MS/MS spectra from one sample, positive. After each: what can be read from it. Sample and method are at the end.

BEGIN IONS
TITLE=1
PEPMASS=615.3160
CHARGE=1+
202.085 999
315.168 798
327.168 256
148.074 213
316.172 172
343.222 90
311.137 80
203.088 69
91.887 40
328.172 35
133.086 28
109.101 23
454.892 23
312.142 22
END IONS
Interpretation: Ion C33H44N4NaO6+, likely [M+Na]+ of C33H44N4O6; structure open. Elutes at 342 s.
Assigned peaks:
- 148.074 C7H11NNaO+
- 202.085 C10H13NNaO2+
- 311.137 C16H20N2NaO3+
- 315.168 C16H24N2NaO3+
- 343.222 C15H32N2NaO5+
Ranked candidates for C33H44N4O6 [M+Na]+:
- 14% C=CC1=C(C)C(Cc2[nH]c(CC3=C(CCC(=O)O)C(C)C(=CC4NC(=O)C(C)C4CC)N3)c(CCC(=O)O)c2C)NC1=O
- 86% something else

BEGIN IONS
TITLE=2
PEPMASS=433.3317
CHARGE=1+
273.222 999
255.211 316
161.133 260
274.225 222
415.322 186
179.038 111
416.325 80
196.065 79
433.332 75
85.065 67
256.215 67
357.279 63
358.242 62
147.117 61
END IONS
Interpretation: The ion is C27H45O4+. Elutes at 342 s.
Assigned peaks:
- 85.065 C5H9O+
- 147.117 C11H15+
- 161.133 C12H17+
- 255.211 C19H27+
- 273.222 C19H29O+
- 357.279 C24H37O2+ (loss of C3H8O2)
- 415.322 C27H43O3+ (loss of H2O)
- 433.332 C27H45O4+ (precursor)

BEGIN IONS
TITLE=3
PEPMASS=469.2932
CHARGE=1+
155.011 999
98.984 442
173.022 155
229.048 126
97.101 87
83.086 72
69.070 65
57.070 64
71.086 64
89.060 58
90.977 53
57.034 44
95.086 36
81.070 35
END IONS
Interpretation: Lipid LPG O-16:1 (C22H45O8P, [M+H]+); chains and positions are not fixed. Elutes at 343 s.
Assigned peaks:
- 57.034 C3H5O+
- 57.070 C4H9+
- 69.070 C5H9+
- 71.086 C5H11+
- 83.086 C6H11+
- 89.060 C4H9O2+
- 97.101 C7H13+
- 98.984 H4O4P+
- 155.011 C3H8O5P+
- 173.022 C3H10O6P+
- 229.048 C6H14O7P+

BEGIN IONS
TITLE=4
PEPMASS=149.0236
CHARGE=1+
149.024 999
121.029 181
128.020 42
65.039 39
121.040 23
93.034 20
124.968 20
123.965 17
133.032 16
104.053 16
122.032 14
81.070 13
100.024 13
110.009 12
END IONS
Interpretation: The ion is C8H5O3+. Elutes at 344 s.
Assigned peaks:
- 65.039 C5H5+ (loss of C3O3)
- 93.034 C6H5O+ (loss of C2O2)
- 121.029 C7H5O2+ (loss of CO)
- 149.024 C8H5O3+ (precursor)

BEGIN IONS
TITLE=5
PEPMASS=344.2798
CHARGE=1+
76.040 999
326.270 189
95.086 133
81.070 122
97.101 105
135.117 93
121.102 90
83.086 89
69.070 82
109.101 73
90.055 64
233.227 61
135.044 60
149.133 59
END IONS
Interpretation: The ion is C19H38NO4+. Elutes at 344 s.
Assigned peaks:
- 69.070 C5H9+
- 76.040 C2H6NO2+
- 81.070 C6H9+
- 83.086 C6H11+
- 90.055 C3H8NO2+
- 95.086 C7H11+
- 97.101 C7H13+
- 109.101 C8H13+
- 121.102 C9H13+
- 135.044 C8H7O2+
- 135.117 C10H15+
- 149.133 C11H17+
- 233.227 C17H29+
- 326.270 C19H36NO3+ (loss of H2O)

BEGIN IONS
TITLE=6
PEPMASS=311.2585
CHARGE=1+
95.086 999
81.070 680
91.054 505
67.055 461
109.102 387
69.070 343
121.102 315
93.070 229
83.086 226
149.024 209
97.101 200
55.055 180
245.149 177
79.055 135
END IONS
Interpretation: The ion is C19H35O3+. Elutes at 345 s.
Assigned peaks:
- 55.055 C4H7+
- 67.055 C5H7+
- 69.070 C5H9+
- 79.055 C6H7+
- 81.070 C6H9+
- 83.086 C6H11+
- 91.054 C7H7+
- 93.070 C7H9+
- 95.086 C7H11+
- 97.101 C7H13+
- 109.102 C8H13+
- 121.102 C9H13+

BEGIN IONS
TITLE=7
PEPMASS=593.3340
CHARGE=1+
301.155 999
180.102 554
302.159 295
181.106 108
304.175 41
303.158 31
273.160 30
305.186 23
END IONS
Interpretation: The ion is C33H45N4O6+. Elutes at 346 s.
Assigned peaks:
- 180.102 C10H14NO2+
- 301.155 C17H21N2O3+

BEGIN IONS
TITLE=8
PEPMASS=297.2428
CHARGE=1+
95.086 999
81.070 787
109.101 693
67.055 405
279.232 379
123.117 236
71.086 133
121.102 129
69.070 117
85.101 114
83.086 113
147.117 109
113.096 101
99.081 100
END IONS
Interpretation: The ion is C18H33O3+. Elutes at 346 s.
Assigned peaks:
- 67.055 C5H7+
- 69.070 C5H9+
- 71.086 C5H11+
- 81.070 C6H9+
- 83.086 C6H11+
- 85.101 C6H13+
- 95.086 C7H11+
- 99.081 C6H11O+
- 109.101 C8H13+
- 113.096 C7H13O+
- 121.102 C9H13+
- 123.117 C9H15+
- 147.117 C11H15+
- 279.232 C18H31O2+ (loss of H2O)

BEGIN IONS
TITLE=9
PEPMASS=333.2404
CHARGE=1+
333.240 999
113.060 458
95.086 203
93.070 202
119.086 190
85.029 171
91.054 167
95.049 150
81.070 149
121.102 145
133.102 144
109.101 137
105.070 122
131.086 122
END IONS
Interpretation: Ion formula probably C19H34NaO3+. Elutes at 348 s.
Assigned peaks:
- 81.070 C6H9+
- 85.029 C4H5O2+
- 91.054 C7H7+
- 93.070 C7H9+
- 95.049 C6H7O+
- 95.086 C7H11+
- 105.070 C8H9+
- 109.101 C8H13+
- 113.060 C6H9O2+
- 119.086 C9H11+
- 121.102 C9H13+
- 131.086 C10H11+
- 133.102 C10H13+
- 333.240 C19H34NaO3+ (precursor)

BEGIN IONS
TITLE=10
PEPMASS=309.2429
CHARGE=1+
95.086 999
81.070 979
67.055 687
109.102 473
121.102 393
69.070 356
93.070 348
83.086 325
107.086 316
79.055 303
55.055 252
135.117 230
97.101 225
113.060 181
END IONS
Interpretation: The ion is C19H33O3+. Elutes at 348 s.
Assigned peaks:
- 55.055 C4H7+
- 67.055 C5H7+
- 69.070 C5H9+
- 79.055 C6H7+
- 81.070 C6H9+
- 83.086 C6H11+
- 93.070 C7H9+
- 95.086 C7H11+
- 97.101 C7H13+
- 107.086 C8H11+
- 109.102 C8H13+
- 113.060 C6H9O2+
- 121.102 C9H13+
- 135.117 C10H15+

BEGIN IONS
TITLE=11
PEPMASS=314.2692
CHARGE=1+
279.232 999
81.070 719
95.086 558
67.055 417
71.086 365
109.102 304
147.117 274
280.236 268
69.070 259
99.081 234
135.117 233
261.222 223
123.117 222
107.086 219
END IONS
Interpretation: The ion is C18H36NO3+. Elutes at 349 s.
Assigned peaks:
- 67.055 C5H7+
- 69.070 C5H9+
- 71.086 C5H11+
- 81.070 C6H9+
- 95.086 C7H11+
- 99.081 C6H11O+
- 107.086 C8H11+
- 109.102 C8H13+
- 123.117 C9H15+
- 135.117 C10H15+
- 147.117 C11H15+
- 261.222 C18H29O+ (loss of 2 H2O + NH3)
- 279.232 C18H31O2+ (loss of H2O + NH3)

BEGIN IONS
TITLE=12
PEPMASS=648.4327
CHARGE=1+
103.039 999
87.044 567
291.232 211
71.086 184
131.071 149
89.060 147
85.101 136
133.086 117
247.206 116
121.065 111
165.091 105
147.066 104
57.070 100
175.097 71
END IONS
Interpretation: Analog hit: Nonoxynol-9 | CCCCCCCCCc1ccc(OCCOCCOCCOCCOCCOCCOCCOCCOCCO)cc1 | [M+NH4]+ | delta +13.9793 | +O -H2. Likely C33H58O11, observed as [M+NH4]+. The formula is firmer than the structure. Elutes at 349 s.
Assigned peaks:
- 57.070 C4H9+
- 71.086 C5H11+
- 85.101 C6H13+
- 87.044 C4H7O2+
- 89.060 C4H9O2+
- 103.039 C4H7O3+
- 121.065 C8H9O+
- 131.071 C6H11O3+
- 133.086 C6H13O3+
- 147.066 C6H11O4+
- 165.091 C10H13O2+
- 175.097 C8H15O4+
- 247.206 C17H27O+
- 291.232 C19H31O2+

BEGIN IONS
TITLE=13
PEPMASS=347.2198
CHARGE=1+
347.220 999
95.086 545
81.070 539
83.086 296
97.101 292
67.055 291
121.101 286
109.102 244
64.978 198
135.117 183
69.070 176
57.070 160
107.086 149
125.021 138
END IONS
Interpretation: The ion is C19H32NaO4+. This ion alone may not settle the call. Elutes at 351 s.
Assigned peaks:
- 57.070 C4H9+
- 67.055 C5H7+
- 69.070 C5H9+
- 81.070 C6H9+
- 83.086 C6H11+
- 95.086 C7H11+
- 97.101 C7H13+
- 107.086 C8H11+
- 109.102 C8H13+
- 121.101 C9H13+
- 125.021 C4H6NaO3+
- 135.117 C10H15+
- 347.220 C19H32NaO4+ (precursor)

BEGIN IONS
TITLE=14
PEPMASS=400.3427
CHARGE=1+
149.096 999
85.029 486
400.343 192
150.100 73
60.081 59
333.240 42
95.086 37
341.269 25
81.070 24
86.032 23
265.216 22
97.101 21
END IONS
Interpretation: Lipid: CAR 16:0 (C23H45NO4, [M+H]+). Branching and the place of the chain on the backbone are not determined. Elutes at 353 s.
Assigned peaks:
- 60.081 C3H10N+
- 85.029 C4H5O2+
- 149.096 C10H13O+
- 400.343 C23H46NO4+ (precursor)

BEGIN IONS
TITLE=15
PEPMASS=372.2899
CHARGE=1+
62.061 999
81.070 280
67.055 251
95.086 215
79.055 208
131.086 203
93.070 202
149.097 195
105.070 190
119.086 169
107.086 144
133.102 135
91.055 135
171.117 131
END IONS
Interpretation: NAE 22:6, C24H37NO2, [M+H]+; N-acylethanolamine by its class-specific fragments. Elutes at 354 s.
Assigned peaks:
- 62.061 C2H8NO+
- 67.055 C5H7+
- 79.055 C6H7+
- 81.070 C6H9+
- 91.055 C7H7+
- 93.070 C7H9+
- 95.086 C7H11+
- 105.070 C8H9+
- 107.086 C8H11+
- 119.086 C9H11+
- 131.086 C10H11+
- 133.102 C10H13+
- 149.097 C10H13O+
- 171.117 C13H15+

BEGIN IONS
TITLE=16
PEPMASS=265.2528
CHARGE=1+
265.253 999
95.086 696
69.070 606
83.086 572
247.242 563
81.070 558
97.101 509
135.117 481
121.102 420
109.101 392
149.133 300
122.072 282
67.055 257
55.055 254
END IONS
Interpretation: The ion is C18H33O+. Elutes at 356 s.
Assigned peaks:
- 55.055 C4H7+
- 67.055 C5H7+
- 69.070 C5H9+
- 81.070 C6H9+
- 83.086 C6H11+
- 95.086 C7H11+
- 97.101 C7H13+
- 109.101 C8H13+
- 121.102 C9H13+
- 135.117 C10H15+
- 149.133 C11H17+
- 247.242 C18H31+ (loss of H2O)
- 265.253 C18H33O+ (precursor)

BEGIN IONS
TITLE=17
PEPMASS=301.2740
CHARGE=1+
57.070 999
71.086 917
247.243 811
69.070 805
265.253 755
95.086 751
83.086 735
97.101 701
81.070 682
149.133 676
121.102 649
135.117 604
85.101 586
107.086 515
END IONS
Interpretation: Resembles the [M+H]+ spectrum of 16-hydroxypalmitic acid (O=C(O)CCCCCCCCCCCCCCCO, m/z 273.2424); the precursor differs by +C2H4. So [M+H]+ of C18H36O3. Most simply C2H4 more (chain two carbons longer, or two methyls), position undetermined. Elutes at 356 s.
Assigned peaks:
- 57.070 C4H9+
- 69.070 C5H9+
- 71.086 C5H11+
- 81.070 C6H9+
- 83.086 C6H11+
- 85.101 C6H13+
- 95.086 C7H11+
- 97.101 C7H13+
- 107.086 C8H11+
- 121.102 C9H13+
- 135.117 C10H15+
- 149.133 C11H17+
- 247.243 C18H31+ (loss of 3 H2O)
- 265.253 C18H33O+ (loss of 2 H2O)

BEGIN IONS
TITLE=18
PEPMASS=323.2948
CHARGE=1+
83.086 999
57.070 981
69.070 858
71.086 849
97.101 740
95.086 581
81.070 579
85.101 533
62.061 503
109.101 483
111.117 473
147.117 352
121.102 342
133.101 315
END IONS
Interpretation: The ion is C21H39O2+. Elutes at 360 s.
Assigned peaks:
- 57.070 C4H9+
- 69.070 C5H9+
- 71.086 C5H11+
- 81.070 C6H9+
- 83.086 C6H11+
- 85.101 C6H13+
- 95.086 C7H11+
- 97.101 C7H13+
- 109.101 C8H13+
- 111.117 C8H15+
- 121.102 C9H13+
- 133.101 C10H13+
- 147.117 C11H15+

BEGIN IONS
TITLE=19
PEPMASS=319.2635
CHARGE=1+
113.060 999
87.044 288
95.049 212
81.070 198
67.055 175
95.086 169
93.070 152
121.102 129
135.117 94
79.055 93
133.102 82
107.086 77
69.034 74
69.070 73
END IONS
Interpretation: The ion is C21H35O2+. Elutes at 360 s.
Assigned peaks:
- 67.055 C5H7+
- 69.034 C4H5O+
- 69.070 C5H9+
- 79.055 C6H7+
- 81.070 C6H9+
- 87.044 C4H7O2+
- 93.070 C7H9+
- 95.049 C6H7O+
- 95.086 C7H11+
- 107.086 C8H11+
- 113.060 C6H9O2+
- 121.102 C9H13+
- 133.102 C10H13+
- 135.117 C10H15+

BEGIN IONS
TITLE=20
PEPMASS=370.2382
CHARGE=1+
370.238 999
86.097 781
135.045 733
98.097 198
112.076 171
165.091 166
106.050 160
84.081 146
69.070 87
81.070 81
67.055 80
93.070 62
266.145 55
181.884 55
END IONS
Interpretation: Ion C23H32NO3+, likely [M+H]+ of C23H31NO3; structure open. Class: Benzodioxoles. Elutes at 363 s.
Assigned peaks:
- 67.055 C5H7+
- 69.070 C5H9+
- 81.070 C6H9+
- 84.081 C5H10N+
- 86.097 C5H12N+
- 93.070 C7H9+
- 98.097 C6H12N+
- 106.050 C3H8NO3+
- 112.076 C6H10NO+
- 135.045 C8H7O2+
- 165.091 C10H13O2+
- 370.238 C23H32NO3+ (precursor)
Ranked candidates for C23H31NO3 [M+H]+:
- 45% O=C(C=CC=CCCCCCCc1ccc2c(c1)OCO2)N1CCCCC1
- 55% something else

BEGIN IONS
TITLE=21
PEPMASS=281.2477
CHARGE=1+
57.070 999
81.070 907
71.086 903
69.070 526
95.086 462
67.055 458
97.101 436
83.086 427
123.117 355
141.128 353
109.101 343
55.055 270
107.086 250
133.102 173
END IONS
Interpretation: The ion is C18H33O2+. Class: Fatty Acyls. Elutes at 364 s.
Assigned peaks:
- 55.055 C4H7+
- 57.070 C4H9+
- 67.055 C5H7+
- 69.070 C5H9+
- 71.086 C5H11+
- 81.070 C6H9+
- 83.086 C6H11+
- 95.086 C7H11+
- 97.101 C7H13+
- 107.086 C8H11+
- 109.101 C8H13+
- 123.117 C9H15+
- 133.102 C10H13+
- 141.128 C9H17O+

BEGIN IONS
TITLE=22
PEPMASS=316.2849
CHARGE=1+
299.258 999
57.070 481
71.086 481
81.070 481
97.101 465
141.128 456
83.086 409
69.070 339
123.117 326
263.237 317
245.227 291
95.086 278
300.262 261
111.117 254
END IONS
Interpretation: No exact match. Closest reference: Neodihydroprotolichesterinic acid, CC1C(=O)OC(CCCCCCCCCC(C)(C)C)C1C(=O)O ([M+NH4]+ 344.2795), shifted by -27.9949 (-CO). So [M+NH4]+ of C18H34O3. The scaffold is a hypothesis. Elutes at 366 s.
Assigned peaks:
- 57.070 C4H9+
- 69.070 C5H9+
- 71.086 C5H11+
- 81.070 C6H9+
- 83.086 C6H11+
- 95.086 C7H11+
- 97.101 C7H13+
- 111.117 C8H15+
- 123.117 C9H15+
- 245.227 C18H29+ (loss of H9NO3)
- 263.237 C18H31O+ (loss of 2 H2O + NH3)
- 299.258 C18H35O3+ (loss of NH3)

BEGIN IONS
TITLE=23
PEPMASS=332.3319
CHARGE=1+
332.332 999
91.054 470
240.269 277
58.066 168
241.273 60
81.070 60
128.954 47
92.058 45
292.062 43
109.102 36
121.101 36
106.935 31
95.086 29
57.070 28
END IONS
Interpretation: [M]+ of C23H42N: Benzyl-dimethyl-tetradecylammonium, CCCCCCCCCCCCCC[N+](C)(C)Cc1ccccc1, or an isomer much like it. Elutes at 368 s.
Assigned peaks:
- 57.070 C4H9+
- 58.066 C3H8N+
- 81.070 C6H9+
- 91.054 C7H7+
- 95.086 C7H11+
- 109.102 C8H13+
- 121.101 C9H13+
- 240.269 C16H34N+ (loss of C7H8)
- 332.332 C23H42N+ (precursor)
Ranked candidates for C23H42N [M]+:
- 93% Benzyl-dimethyl-tetradecylammonium, CCCCCCCCCCCCCC[N+](C)(C)Cc1ccccc1
- 7% something else

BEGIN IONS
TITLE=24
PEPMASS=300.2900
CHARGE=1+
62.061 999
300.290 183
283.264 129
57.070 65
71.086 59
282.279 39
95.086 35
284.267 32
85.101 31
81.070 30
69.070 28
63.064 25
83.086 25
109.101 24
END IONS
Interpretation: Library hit: Palmitoylethanolamide; C18H37NO2; [M+H]+; CCCCCCCCCCCCCCCC(=O)NCCO. Lipid shorthand: NAE 16:0. The spectrum does not place double bonds or branches. Elutes at 370 s.
Assigned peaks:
- 57.070 C4H9+
- 62.061 C2H8NO+
- 69.070 C5H9+
- 71.086 C5H11+
- 81.070 C6H9+
- 83.086 C6H11+
- 85.101 C6H13+
- 95.086 C7H11+
- 109.101 C8H13+
- 282.279 C18H36NO+ (loss of H2O)
- 283.264 C18H35O2+ (loss of NH3)
- 300.290 C18H38NO2+ (precursor)

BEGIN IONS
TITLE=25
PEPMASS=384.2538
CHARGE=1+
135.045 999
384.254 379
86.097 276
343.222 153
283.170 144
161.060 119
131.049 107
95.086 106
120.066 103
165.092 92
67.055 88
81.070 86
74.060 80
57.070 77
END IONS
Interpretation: Level 3: C24H33NO3 | [M+H]+ | guineensine or isomer | CC(C)CNC(=O)C=CC=CCCCCCCC=Cc1ccc2c(c1)OCO2 Chain, branch and double-bond positions are not determined. Elutes at 370 s.
Assigned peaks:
- 57.070 C4H9+
- 67.055 C5H7+
- 81.070 C6H9+
- 86.097 C5H12N+
- 95.086 C7H11+
- 131.049 C9H7O+
- 135.045 C8H7O2+
- 161.060 C10H9O2+
- 283.170 C19H23O2+
- 384.254 C24H34NO3+ (precursor)

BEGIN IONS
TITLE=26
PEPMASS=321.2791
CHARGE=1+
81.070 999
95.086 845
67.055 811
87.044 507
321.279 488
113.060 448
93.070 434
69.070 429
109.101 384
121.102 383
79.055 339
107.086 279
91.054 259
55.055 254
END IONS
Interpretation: The ion is C21H37O2+. Elutes at 373 s.
Assigned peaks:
- 55.055 C4H7+
- 67.055 C5H7+
- 69.070 C5H9+
- 79.055 C6H7+
- 81.070 C6H9+
- 87.044 C4H7O2+
- 91.054 C7H7+
- 93.070 C7H9+
- 95.086 C7H11+
- 107.086 C8H11+
- 109.101 C8H13+
- 113.060 C6H9O2+
- 121.102 C9H13+
- 321.279 C21H37O2+ (precursor)

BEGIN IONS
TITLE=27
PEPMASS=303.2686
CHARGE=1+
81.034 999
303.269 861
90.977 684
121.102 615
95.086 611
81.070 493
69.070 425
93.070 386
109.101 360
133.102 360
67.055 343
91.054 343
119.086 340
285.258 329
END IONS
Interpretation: The ion is C21H35O+. Elutes at 373 s.
Assigned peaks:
- 67.055 C5H7+
- 69.070 C5H9+
- 81.034 C5H5O+
- 81.070 C6H9+
- 91.054 C7H7+
- 93.070 C7H9+
- 95.086 C7H11+
- 109.101 C8H13+
- 119.086 C9H11+
- 121.102 C9H13+
- 133.102 C10H13+
- 285.258 C21H33+ (loss of H2O)
- 303.269 C21H35O+ (precursor)
Ranked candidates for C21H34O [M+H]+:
- 11% 2-[(8Z,11Z)-heptadeca-8,11-dienyl]furan, CCCCCC=CCC=CCCCCCCCc1ccco1
- 89% something else

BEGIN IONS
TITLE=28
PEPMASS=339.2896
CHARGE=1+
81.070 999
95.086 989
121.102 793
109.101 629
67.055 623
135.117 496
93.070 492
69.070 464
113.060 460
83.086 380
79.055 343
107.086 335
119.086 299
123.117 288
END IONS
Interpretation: The ion is C21H39O3+. Elutes at 373 s.
Assigned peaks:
- 67.055 C5H7+
- 69.070 C5H9+
- 79.055 C6H7+
- 81.070 C6H9+
- 83.086 C6H11+
- 93.070 C7H9+
- 95.086 C7H11+
- 107.086 C8H11+
- 109.101 C8H13+
- 113.060 C6H9O2+
- 119.086 C9H11+
- 121.102 C9H13+
- 123.117 C9H15+
- 135.117 C10H15+

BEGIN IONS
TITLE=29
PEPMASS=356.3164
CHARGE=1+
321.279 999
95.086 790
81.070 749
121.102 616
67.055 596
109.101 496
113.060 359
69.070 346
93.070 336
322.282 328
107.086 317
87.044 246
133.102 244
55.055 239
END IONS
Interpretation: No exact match. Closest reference: MG 18:2 ([M+NH4]+ 372.3108), shifted by -15.9949 (-O). That gives C21H38O3 ([M+NH4]+). The link is tentative. Elutes at 374 s.
Assigned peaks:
- 67.055 C5H7+
- 69.070 C5H9+
- 81.070 C6H9+
- 93.070 C7H9+
- 95.086 C7H11+
- 107.086 C8H11+
- 109.101 C8H13+
- 121.102 C9H13+
- 133.102 C10H13+
- 321.279 C21H37O2+ (loss of H2O + NH3)

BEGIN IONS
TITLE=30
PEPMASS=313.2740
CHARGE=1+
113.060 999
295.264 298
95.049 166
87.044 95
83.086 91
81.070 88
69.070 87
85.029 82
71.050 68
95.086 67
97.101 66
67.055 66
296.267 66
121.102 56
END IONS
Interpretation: The ion is C19H37O3+. Elutes at 376 s.
Assigned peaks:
- 67.055 C5H7+
- 69.070 C5H9+
- 71.050 C4H7O+
- 81.070 C6H9+
- 83.086 C6H11+
- 85.029 C4H5O2+
- 87.044 C4H7O2+
- 95.049 C6H7O+
- 95.086 C7H11+
- 97.101 C7H13+
- 113.060 C6H9O2+
- 121.102 C9H13+
- 295.264 C19H35O2+ (loss of H2O)

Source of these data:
MS platform: maXis II
Run type: standard
Data set: Foodomics - Workshop Dataset
MassIVE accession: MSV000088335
